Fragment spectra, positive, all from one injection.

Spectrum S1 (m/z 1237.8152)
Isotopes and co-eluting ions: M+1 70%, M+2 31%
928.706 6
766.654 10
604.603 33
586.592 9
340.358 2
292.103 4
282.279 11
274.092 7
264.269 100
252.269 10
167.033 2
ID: C63H117N2O21+; most likely C63H116N2O21 as [M+H]+. No structure assigned. Observed at 342 s. CE 30.
Assigned peaks: 928.706: C52H98NO12+ | 766.654: C46H88NO7+ | 282.279: C18H36NO+ | 274.092: C11H16NO7+ | 264.269: C18H34N+ | 252.269: C17H34N+
Ranked candidates for C63H116N2O21 [M+H]+: 0.45 GM3 d18:1/22:0, CCCCCCCCCCCCCC=CC(O)C(COC1OC(CO)C(OC2OC(CO)C(O)C(OC3(C(=O)O)CC(O)C(NC(C)=O)C(C(O)C(O)CO)O3)C2O)C(O)C1O)NC(=O)CCCCCCCCCCCCCCCCCCCCC | 0.55 none of these

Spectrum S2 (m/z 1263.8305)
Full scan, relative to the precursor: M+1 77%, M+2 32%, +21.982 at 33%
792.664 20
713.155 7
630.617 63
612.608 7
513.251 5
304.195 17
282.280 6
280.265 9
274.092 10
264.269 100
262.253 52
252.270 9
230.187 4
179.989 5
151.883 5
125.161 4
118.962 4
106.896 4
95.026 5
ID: C65H119N2O21+; most likely C65H118N2O21 as [M+H]+. No structure assigned. Class: Sphingolipids. Observed at 350 s. CE 30.
Assigned peaks: 792.664: C52H88O5+• | 282.280: C18H36NO+ | 274.092: C11H16NO7+ | 264.269: C18H34N+ | 262.253: C18H32N+ | 252.270: C17H34N+
Ranked candidates for C65H118N2O21 [M+H]+: 0.52 GM3 d18:1/24:1, CCCCCCCCC=CCCCCCCCCCCCCCC(=O)NC(COC1OC(CO)C(OC2OC(CO)C(O)C(OC3(C(=O)O)CC(O)C(NC(C)=O)C(C(O)C(O)CO)O3)C2O)C(O)C1O)C(O)C=CCCCCCCCCCCCCC | 0.48 none of these

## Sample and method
Source: Homo sapiens
Mass spectrometer: Thermo Q Exactive HF hybrid Orbitrap
Method: reversed phase C18, positive mode
Time: 12 days
Genotype: HADHA mutant
Treatment: fatty acid supplementation
Mass range: highmz
Material: iPSC-derived cardiomyocytes
Study: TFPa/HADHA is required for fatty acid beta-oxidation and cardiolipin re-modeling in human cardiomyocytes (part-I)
